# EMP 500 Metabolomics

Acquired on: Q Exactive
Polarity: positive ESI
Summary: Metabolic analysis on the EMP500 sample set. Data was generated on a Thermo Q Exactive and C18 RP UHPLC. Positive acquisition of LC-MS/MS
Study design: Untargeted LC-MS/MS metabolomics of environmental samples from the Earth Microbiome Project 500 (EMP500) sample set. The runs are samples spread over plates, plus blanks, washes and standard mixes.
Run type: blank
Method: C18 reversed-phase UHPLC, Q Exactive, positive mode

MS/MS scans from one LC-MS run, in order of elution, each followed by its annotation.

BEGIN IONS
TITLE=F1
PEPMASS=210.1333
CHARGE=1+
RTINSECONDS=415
59.050 8 C3H7O+
73.029 3
80.948 11
84.960 39
87.044 100 C4H7O2+
89.060 10 C4H9O2+
99.044 4
102.970 7
105.034 23 C7H5O+
107.070 4 C4H11O3+
131.071 9 C6H11O3+ (C2H9NO2 lost)
149.060 45
168.077 6
175.096 52 C8H15O4+ (H2O + NH3 lost)
182.996 18
192.102 4
193.107 3
201.008 18
END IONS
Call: Likely formula C8H16O5 ([M+NH4]+, ion C8H20NO5+).
Candidates for C8H16O5 [M+NH4]+, with the chance of each: 2-[2-[2-(2-hydroxyethoxy)ethoxy]ethoxy]acetaldehyde, O=CCOCCOCCOCCO (0.09) | 2-(2-hydroxyethoxy)ethyl 4-hydroxybutanoate, O=C(CCCO)OCCOCCO (0.09) | none of these (0.82)

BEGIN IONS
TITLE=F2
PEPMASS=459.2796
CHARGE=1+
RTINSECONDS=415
73.029 10 C3H5O2+
87.044 7 C4H7O2+
89.060 100 C4H9O2+
107.070 3
133.086 52
177.112 9 C8H17O4+
END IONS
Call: Best structure, with high confidence: decaethylene glycol, OCCOCCOCCOCCOCCOCCOCCOCCOCCOCCO (C20H42O11, [M+H]+).
Candidates for C20H42O11 [M+H]+, with the chance of each: decaethylene glycol, OCCOCCOCCOCCOCCOCCOCCOCCOCCOCCO (0.92) | none of these (0.08)

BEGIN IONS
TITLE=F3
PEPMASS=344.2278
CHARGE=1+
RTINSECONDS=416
87.044 6 C4H7O2+
89.060 100 C4H9O2+
133.086 64
163.075 3
177.112 16 C8H17O4+
327.201 26 C14H31O8+ (NH3 lost)
END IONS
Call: Best structure, with high confidence: heptaethylene glycol, OCCOCCOCCOCCOCCOCCOCCO (C14H30O8, [M+NH4]+).
Candidates for C14H30O8 [M+NH4]+, with the chance of each: heptaethylene glycol, OCCOCCOCCOCCOCCOCCOCCO (0.96) | none of these (0.04)

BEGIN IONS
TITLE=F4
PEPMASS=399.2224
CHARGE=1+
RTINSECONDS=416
71.086 3
73.029 100 C3H5O2+
87.044 5 C4H7O2+
89.060 88 C4H9O2+
101.060 3
117.055 2
129.054 2
133.086 42
177.112 7 C8H17O4+
327.200 5 C14H31O8+ (C3H4O2 lost)
END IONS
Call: Likely formula C17H34O10 ([M+H]+, ion C17H35O10+).
Candidates for C17H34O10 [M+H]+, with the chance of each: O=COCCOCCOCCOCCOCCOCCOCCOCCO (in silico) (0.17) | O=C(O)CCOCCOCCOCCOCCOCCOCCOCCO (0.15) | none of these (0.68)

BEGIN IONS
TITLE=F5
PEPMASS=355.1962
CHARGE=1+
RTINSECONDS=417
73.029 94 C3H5O2+
87.044 2
89.060 100 C4H9O2+
133.086 60
177.112 11 C8H17O4+
283.175 4
327.202 4 C14H31O8+ (CO lost)
END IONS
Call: Likely formula C15H30O9 ([M+H]+, ion C15H31O9+).
Candidates for C15H30O9 [M+H]+, with the chance of each: O=COCCOCCOCCOCCOCCOCCOCCO (in silico) (0.22) | none of these (0.78)

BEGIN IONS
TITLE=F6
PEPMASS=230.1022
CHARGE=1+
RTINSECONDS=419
56.050 3 C3H6N+
69.034 6 C4H5O+
81.034 3 C5H5O+
84.960 6
98.060 4 C5H8NO+
99.044 6 C5H7O2+
104.071 22 C4H10NO2+
109.028 3 C6H5O2+
126.055 7 C6H8NO2+
132.066 4 C5H10NO3+ (C5H6O2 lost)
151.039 3 C8H7O3+ (C2H9NO2 lost)
189.014 3
200.092 7 C9H14NO4+ (CH2O lost)
201.096 3
202.108 14 C9H16NO4+ (CO lost)
207.024 5
212.092 22 C10H14NO4+ (H2O lost)
230.102 100 C10H16NO5+ (precursor)
END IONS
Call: Tentative composition C10H16NO5+.

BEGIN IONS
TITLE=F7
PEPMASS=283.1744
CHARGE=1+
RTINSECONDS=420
73.029 9
87.044 7 C4H7O2+
89.060 100 C4H9O2+
107.070 3
133.086 48
177.112 7 C8H17O4+
239.149 14 C10H23O6+ (C2H4O lost)
283.175 5 C12H27O7+ (precursor)
END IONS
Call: Hexaethylene glycol, C12H26O7, [M+H]+, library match (level 2). SMILES OCCOCCOCCOCCOCCOCCO

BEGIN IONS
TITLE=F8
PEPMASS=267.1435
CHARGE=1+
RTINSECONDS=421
73.029 94 C3H5O2+
89.060 100 C4H9O2+
133.086 50
151.096 3
177.112 2
195.122 6 C8H19O5+ (C3H4O2 lost)
196.953 4
239.148 12 C10H23O6+ (CO lost)
243.967 3
END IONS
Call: Likely formula C11H22O7 ([M+H]+, ion C11H23O7+).
Candidates for C11H22O7 [M+H]+, with the chance of each: O=COCCOCCOCCOCCOCCO (in silico) (0.22) | none of these (0.78)

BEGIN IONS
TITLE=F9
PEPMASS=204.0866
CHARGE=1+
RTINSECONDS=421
60.045 100 C2H6NO+
68.050 7 C4H6N+
84.044 11 C4H6NO+
85.029 8 C4H5O2+
96.044 25 C5H6NO+
97.028 20 C5H5O2+
99.044 4
110.060 6 C6H8NO+ (C2H6O4 lost)
114.055 30 C5H8NO2+ (C3H6O3 lost)
126.055 17 C6H8NO2+ (C2H6O3 lost)
127.039 4
138.055 9 C7H8NO2+ (CH6O3 lost)
145.050 4 C6H9O4+ (C2H5NO lost)
156.066 4
163.940 5
168.066 7 C8H10NO3+ (2 H2O lost)
186.076 4 C8H12NO4+ (H2O lost)
204.087 43 C8H14NO5+ (precursor)
END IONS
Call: Ion formula C8H14NO5+; adduct and structure open.

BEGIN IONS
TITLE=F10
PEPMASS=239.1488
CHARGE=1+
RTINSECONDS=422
73.029 11 C3H5O2+
87.044 4
89.060 100 C4H9O2+
107.070 4
133.086 39
151.097 4
177.112 4
195.123 15 C8H19O5+ (C2H4O lost)
239.149 6 C10H23O6+ (precursor)
END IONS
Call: Ion formula C10H23O6+; adduct and structure open. Likely class: Organooxygen compounds. May be an in-source fragment.

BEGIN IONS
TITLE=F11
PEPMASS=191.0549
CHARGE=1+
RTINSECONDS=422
55.018 7 C3H3O+
69.034 14 C4H5O+
71.050 9 C4H7O+
73.029 13 C3H5O2+
81.034 10 C5H5O+
85.028 16 C4H5O2+
87.044 7 C4H7O2+
97.028 100 C5H5O2+ (C2H6O4 lost)
99.044 19 C5H7O2+ (C2H4O4 lost)
105.963 9
109.029 10 C6H5O2+ (CH6O4 lost)
116.966 22
125.023 12 C6H5O3+ (CH6O3 lost)
127.039 31 C6H7O3+ (CH2O2 + H2O lost)
131.930 4
139.982 35
149.941 14
167.977 55
END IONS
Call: Ion formula C7H11O6+; adduct and structure open.

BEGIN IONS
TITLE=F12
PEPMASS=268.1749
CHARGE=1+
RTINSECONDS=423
73.029 100 C3H5O2+
74.032 3
80.948 2
87.044 6 C4H7O2+
89.060 59 C4H9O2+
90.063 2
107.070 2
133.086 27
134.089 3
195.123 15 C8H19O5+ (C3H7NO lost)
221.905 5
223.118 2
239.149 5 C10H23O6+ (CH3N lost)
END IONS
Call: Likely formula C11H22O6 ([M+NH4]+, ion C11H26NO6+).
Candidates for C11H22O6 [M+NH4]+, with the chance of each: CCOCCOCCOCCOCCOC=O (in silico) (0.10) | 3-[2-[2-[2-(2-hydroxyethoxy)ethoxy]ethoxy]ethoxy]propanal, O=CCCOCCOCCOCCOCCO (0.09) | 2-[2-[2-[2-(oxiran-2-ylmethoxy)ethoxy]ethoxy]ethoxy]ethanol, OCCOCCOCCOCCOCC1CO1 (0.04) | none of these (0.77)

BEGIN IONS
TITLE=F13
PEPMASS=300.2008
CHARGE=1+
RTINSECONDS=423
87.044 5 C4H7O2+
89.060 100 C4H9O2+
90.063 3
107.069 2
133.086 57
177.112 18
239.149 4
283.175 47 C12H27O7+ (NH3 lost)
284.178 3
END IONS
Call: Best structure, with high confidence: Hexaethylene glycol, OCCOCCOCCOCCOCCOCCO (C12H26O7, [M+NH4]+). Likely class: Organooxygen compounds.
Candidates for C12H26O7 [M+NH4]+, with the chance of each: Hexaethylene glycol, OCCOCCOCCOCCOCCOCCO (0.95) | none of these (0.05)

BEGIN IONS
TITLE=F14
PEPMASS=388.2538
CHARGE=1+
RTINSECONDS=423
87.044 5 C4H7O2+
89.060 100 C4H9O2+
133.086 61
177.112 15 C8H17O4+
371.227 18 C16H35O9+ (NH3 lost)
END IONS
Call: Best structure, with high confidence: Octaethylene glycol, OCCOCCOCCOCCOCCOCCOCCOCCO (C16H34O9, [M+NH4]+). Likely class: Organooxygen compounds.
Candidates for C16H34O9 [M+NH4]+, with the chance of each: Octaethylene glycol, OCCOCCOCCOCCOCCOCCOCCOCCO (0.91) | none of these (0.09)

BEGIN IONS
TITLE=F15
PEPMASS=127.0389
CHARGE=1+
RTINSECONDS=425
69.034 3
81.034 37 C5H5O+ (CH2O2 lost)
84.960 8
109.028 100 C6H5O2+ (H2O lost)
110.032 4
127.039 12 C6H7O3+ (precursor)
END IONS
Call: Ion formula C6H7O3+; adduct and structure open.

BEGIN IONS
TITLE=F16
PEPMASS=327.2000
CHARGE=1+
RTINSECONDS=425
73.029 17 C3H5O2+
87.044 8 C4H7O2+
89.060 100 C4H9O2+
107.070 2
133.086 53
177.112 12 C8H17O4+
239.149 2
283.175 15 C12H27O7+ (C2H4O lost)
327.200 4 C14H31O8+ (precursor)
END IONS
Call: Best structure, with high confidence: heptaethylene glycol, OCCOCCOCCOCCOCCOCCOCCO (C14H30O8, [M+H]+).
Candidates for C14H30O8 [M+H]+, with the chance of each: heptaethylene glycol, OCCOCCOCCOCCOCCOCCOCCO (0.99) | none of these (0.01)

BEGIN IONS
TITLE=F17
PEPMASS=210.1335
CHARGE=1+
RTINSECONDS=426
59.050 8 C3H7O+
73.029 7 C3H5O2+
80.948 10
84.960 29
87.044 100 C4H7O2+
89.060 11 C4H9O2+
105.033 23 C7H5O+
107.070 7 C4H11O3+
131.070 12 C6H11O3+ (C2H9NO2 lost)
149.060 46
150.066 21
151.039 3
168.077 53
175.096 50 C8H15O4+ (H2O + NH3 lost)
182.997 13
192.101 4
193.106 4
201.006 9
END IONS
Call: Likely formula C8H16O5 ([M+NH4]+, ion C8H20NO5+).
Candidates for C8H16O5 [M+NH4]+, with the chance of each: 2-[2-[2-(2-hydroxyethoxy)ethoxy]ethoxy]acetaldehyde, O=CCOCCOCCOCCO (0.11) | 2-[2-(1,3-dioxolan-2-ylmethoxy)ethoxy]ethanol, OCCOCCOCC1OCCO1 (0.05) | none of these (0.84)

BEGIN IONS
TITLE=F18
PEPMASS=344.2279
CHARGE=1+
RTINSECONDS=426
87.044 5 C4H7O2+
89.060 100 C4H9O2+
133.086 70
163.075 4 C10H11O2+
177.112 18 C8H17O4+
221.138 3
239.149 4
327.201 27 C14H31O8+ (NH3 lost)
328.206 2
END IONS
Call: Best structure, with high confidence: heptaethylene glycol, OCCOCCOCCOCCOCCOCCOCCO (C14H30O8, [M+NH4]+). Likely class: Organooxygen compounds.
Candidates for C14H30O8 [M+NH4]+, with the chance of each: heptaethylene glycol, OCCOCCOCCOCCOCCOCCOCCO (0.96) | none of these (0.04)

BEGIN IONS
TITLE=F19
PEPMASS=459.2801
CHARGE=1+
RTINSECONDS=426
73.029 8 C3H5O2+
87.044 8 C4H7O2+
89.060 100 C4H9O2+
133.086 53
177.113 12 C8H17O4+
447.346 2
END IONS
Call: Best structure, with high confidence: decaethylene glycol, OCCOCCOCCOCCOCCOCCOCCOCCOCCOCCO (C20H42O11, [M+H]+).
Candidates for C20H42O11 [M+H]+, with the chance of each: decaethylene glycol, OCCOCCOCCOCCOCCOCCOCCOCCOCCOCCO (0.92) | none of these (0.08)

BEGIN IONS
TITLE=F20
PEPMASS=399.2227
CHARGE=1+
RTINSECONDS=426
73.029 100 C3H5O2+
85.101 2
87.044 5 C4H7O2+
89.060 85 C4H9O2+
111.044 3
129.055 2
133.086 39
147.065 3
177.113 10 C8H17O4+
205.108 2
327.201 3
END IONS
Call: Likely formula C17H34O10 ([M+H]+, ion C17H35O10+).
Candidates for C17H34O10 [M+H]+, with the chance of each: O=COCCOCCOCCOCCOCCOCCOCCOCCO (in silico) (0.17) | O=C(O)CCOCCOCCOCCOCCOCCOCCOCCO (0.15) | none of these (0.68)

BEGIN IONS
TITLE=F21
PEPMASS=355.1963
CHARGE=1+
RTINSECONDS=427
73.029 89 C3H5O2+
87.044 3
89.060 100 C4H9O2+
133.086 50
177.112 10 C8H17O4+
283.175 6 C12H27O7+ (C3H4O2 lost)
308.898 5
327.201 5 C14H31O8+ (CO lost)
END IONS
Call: Likely formula C15H30O9 ([M+H]+, ion C15H31O9+). Likely class: Carboxylic acids and derivatives.
Candidates for C15H30O9 [M+H]+, with the chance of each: O=COCCOCCOCCOCCOCCOCCOCCO (in silico) (0.22) | none of these (0.78)

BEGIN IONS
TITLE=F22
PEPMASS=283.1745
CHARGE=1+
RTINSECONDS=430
73.029 12
87.044 8 C4H7O2+
89.060 100 C4H9O2+
107.070 3
133.086 45
177.112 9 C8H17O4+
195.122 2 C8H19O5+ (C4H8O2 lost)
239.149 16 C10H23O6+ (C2H4O lost)
283.175 5 C12H27O7+ (precursor)
END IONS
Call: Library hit: Hexaethylene glycol; C12H26O7; [M+H]+; OCCOCCOCCOCCOCCOCCO.

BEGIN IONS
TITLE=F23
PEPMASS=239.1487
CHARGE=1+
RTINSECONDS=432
73.029 12 C3H5O2+
87.044 3
89.060 100 C4H9O2+
107.070 4
133.086 40
151.096 3
177.112 4 C8H17O4+ (C2H6O2 lost)
195.123 14 C8H19O5+ (C2H4O lost)
239.149 6 C10H23O6+ (precursor)
END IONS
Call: Ion formula C10H23O6+; adduct and structure open. May be an in-source fragment.

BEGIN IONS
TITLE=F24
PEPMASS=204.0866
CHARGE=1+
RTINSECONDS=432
60.045 100 C2H6NO+
68.050 6 C4H6N+
84.044 12 C4H6NO+
85.028 11 C4H5O2+
96.044 31 C5H6NO+
97.028 22 C5H5O2+
110.060 6 C6H8NO+ (C2H6O4 lost)
114.055 39 C5H8NO2+ (C3H6O3 lost)
126.055 22 C6H8NO2+ (C2H6O3 lost)
127.039 4 C6H7O3+ (C2H7NO2 lost)
138.055 9 C7H8NO2+ (CH6O3 lost)
139.982 5
144.065 4 C6H10NO3+ (C2H4O2 lost)
145.050 5 C6H9O4+ (C2H5NO lost)
156.065 4 C7H10NO3+ (CH4O2 lost)
168.066 8 C8H10NO3+ (2 H2O lost)
186.076 6 C8H12NO4+ (H2O lost)
204.087 44 C8H14NO5+ (precursor)
END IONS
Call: Level 3: related to the [M+H-H2O]+ ion of Glucosamine, NC1C(O)OC(CO)C(O)C1O, with +C2H2O (+42.0106 Da). That gives C8H14NO5+. The formula is firmer than the structure.

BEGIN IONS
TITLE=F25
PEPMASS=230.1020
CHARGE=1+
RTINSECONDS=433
69.034 6 C4H5O+
88.041 3
98.060 7 C5H8NO+
99.044 5 C5H7O2+
104.071 32 C4H10NO2+
109.028 9 C6H5O2+
126.055 4 C6H8NO2+
128.951 3
132.065 6 C5H10NO3+ (C5H6O2 lost)
148.087 5
153.091 4 C9H13O2+ (CH3NO3 lost)
184.097 5 C9H14NO3+ (CH2O2 lost)
200.092 5 C9H14NO4+ (CH2O lost)
202.107 7 C9H16NO4+ (CO lost)
207.024 4
212.091 23 C10H14NO4+ (H2O lost)
214.260 4
230.103 100 C10H16NO5+ (precursor)
END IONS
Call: Ion formula C10H16NO5+; adduct and structure open.

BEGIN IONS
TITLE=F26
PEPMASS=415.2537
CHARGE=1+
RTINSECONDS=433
73.029 8
73.065 2
87.044 7 C4H7O2+
89.060 100 C4H9O2+
133.086 62
177.112 12 C8H17O4+
371.228 3 C16H35O9+ (C2H4O lost)
END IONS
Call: Level 3: C18H38O10 | [M+H]+ | Nonaethylene glycol or isomer | OCCOCCOCCOCCOCCOCCOCCOCCOCCO

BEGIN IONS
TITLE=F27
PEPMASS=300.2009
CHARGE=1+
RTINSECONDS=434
87.044 6 C4H7O2+
89.060 100 C4H9O2+
107.070 3
133.086 59
177.112 16
195.123 3
239.149 3
283.175 43 C12H27O7+ (NH3 lost)
END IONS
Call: Best structure, with high confidence: Hexaethylene glycol, OCCOCCOCCOCCOCCOCCO (C12H26O7, [M+NH4]+).
Candidates for C12H26O7 [M+NH4]+, with the chance of each: Hexaethylene glycol, OCCOCCOCCOCCOCCOCCO (0.95) | none of these (0.05)

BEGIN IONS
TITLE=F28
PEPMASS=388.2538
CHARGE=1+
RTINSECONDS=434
87.044 6 C4H7O2+
89.060 100 C4H9O2+
133.086 56
177.112 19 C8H17O4+
371.228 17 C16H35O9+ (NH3 lost)
END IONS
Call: Best structure, with high confidence: Octaethylene glycol, OCCOCCOCCOCCOCCOCCOCCOCCO (C16H34O9, [M+NH4]+).
Candidates for C16H34O9 [M+NH4]+, with the chance of each: Octaethylene glycol, OCCOCCOCCOCCOCCOCCOCCOCCO (0.90) | none of these (0.10)

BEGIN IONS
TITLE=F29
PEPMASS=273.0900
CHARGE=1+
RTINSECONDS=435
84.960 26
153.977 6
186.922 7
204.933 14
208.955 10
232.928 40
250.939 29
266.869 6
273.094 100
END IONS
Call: Not annotated.
